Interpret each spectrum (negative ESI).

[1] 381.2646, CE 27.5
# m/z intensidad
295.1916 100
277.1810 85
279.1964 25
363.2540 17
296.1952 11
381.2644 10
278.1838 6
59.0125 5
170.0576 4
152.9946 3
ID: C22H37O5-; most likely C22H38O5 as [M-H]-. No structure assigned. Class: Fatty Acyls. Estimated probability 0.99.
Peaks: 277.1810: C17H25O3- | 279.1964: C17H27O3- | 295.1916: C17H27O4- | 363.2540: C22H35O4- | 381.2644: C22H37O5- precursor

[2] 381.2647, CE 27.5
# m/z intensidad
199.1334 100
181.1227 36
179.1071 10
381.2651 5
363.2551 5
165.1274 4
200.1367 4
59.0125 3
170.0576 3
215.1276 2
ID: Composition C22H37O5-; not identified further. Estimated probability 1.00.
Peaks: 179.1071: C11H15O2- | 181.1227: C11H17O2- | 199.1334: C11H19O3- | 363.2551: C22H35O4- | 381.2651: C22H37O5- precursor

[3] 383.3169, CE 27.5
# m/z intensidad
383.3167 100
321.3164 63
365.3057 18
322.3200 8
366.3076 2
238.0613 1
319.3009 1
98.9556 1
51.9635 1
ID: C23H43O4-; most likely C23H44O4 as [M-H]-. No structure assigned. Class: Fatty Acyls. Estimated probability 0.98.
Peaks: 321.3164: C22H41O- | 365.3057: C23H41O3- | 383.3167: C23H43O4- precursor

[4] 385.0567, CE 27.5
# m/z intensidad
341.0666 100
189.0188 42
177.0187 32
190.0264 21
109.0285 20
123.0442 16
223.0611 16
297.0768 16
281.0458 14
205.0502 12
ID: C19H13O9-; most likely C19H14O9 as [M-H]-. No structure assigned. Estimated probability 0.97.
Peaks: 177.0187: C9H5O4- | 190.0264: C10H6O4-• | 205.0502: C11H9O4- | 281.0458: C16H9O5- | 297.0768: C17H13O5- | 341.0666: C18H13O7-
Structure candidates for C19H14O9 [M-H]-, most likely first: O=C(O)c1cc(=O)oc2cc(O)c3c(c12)OC(c1ccc(O)c(O)c1)C(O)C3 (11%) | other (89%)

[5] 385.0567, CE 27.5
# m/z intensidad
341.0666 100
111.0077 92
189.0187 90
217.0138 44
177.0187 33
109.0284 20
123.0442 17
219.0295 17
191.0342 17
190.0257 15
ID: C19H13O9-; most likely C19H14O9 as [M-H]-. No structure assigned. Estimated probability 0.96.
Peaks: 177.0187: C9H5O4- | 191.0342: C10H7O4- | 219.0295: C11H7O5- | 341.0666: C18H13O7-
Structure candidates for C19H14O9 [M-H]-, most likely first: O=C(O)c1cc(=O)oc2cc(O)c3c(c12)OC(c1ccc(O)c(O)c1)C(O)C3 (10%) | other (90%)

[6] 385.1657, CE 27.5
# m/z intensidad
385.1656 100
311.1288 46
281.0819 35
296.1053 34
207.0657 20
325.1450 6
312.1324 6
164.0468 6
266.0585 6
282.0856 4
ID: Composition C22H25O6-; not identified further. Estimated probability 0.98.
Peaks: 207.0657: C11H11O4- | 266.0585: C16H10O4-• | 281.0819: C17H13O4- | 296.1053: C18H16O4-• | 311.1288: C19H19O4- | 325.1450: C20H21O4- | 385.1656: C22H25O6- precursor

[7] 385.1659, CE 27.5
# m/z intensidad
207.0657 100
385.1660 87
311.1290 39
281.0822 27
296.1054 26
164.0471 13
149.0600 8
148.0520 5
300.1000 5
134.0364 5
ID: Composition C22H25O6-; not identified further. Estimated probability 0.98.
Peaks: 149.0600: C9H9O2- | 164.0471: C9H8O3-• | 207.0657: C11H11O4- | 281.0822: C17H13O4- | 296.1054: C18H16O4-• | 311.1290: C19H19O4- | 385.1660: C22H25O6- precursor

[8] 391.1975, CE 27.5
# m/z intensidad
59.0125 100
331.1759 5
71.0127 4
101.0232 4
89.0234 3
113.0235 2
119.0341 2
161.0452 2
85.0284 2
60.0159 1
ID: [M+CH3COO]-, C16H28O7, CC1(C)OC2(C)CCC1CC2OC1OC(CO)C(O)C(O)C1O, 2-(hydroxymethyl)-6-[[(1R,4S)-2,2,4-trimethyl-3-oxabicyclo[2.2.2]octan-5-yl]oxy]oxane-3,4,5-triol [level 2] Could also be 2-[(2E)-4-hydroxy-3,7-dimethylocta-2,6-dienoxy]-6-(hydroxymethyl)oxane-3,4,5-triol (CC(C)=CCC(O)C(C)=CCOC1OC(CO)C(O)C(O)C1O).
Peaks: 113.0235: C5H5O3- | 161.0452: C6H9O5- | 331.1759: C16H27O7-

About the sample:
Study organism: Cinnamomum camphora
Acquired on: Q Exactive
Data set: Reference metabolome of Cinnamomum camphora, several tissues, redundant spectra removed
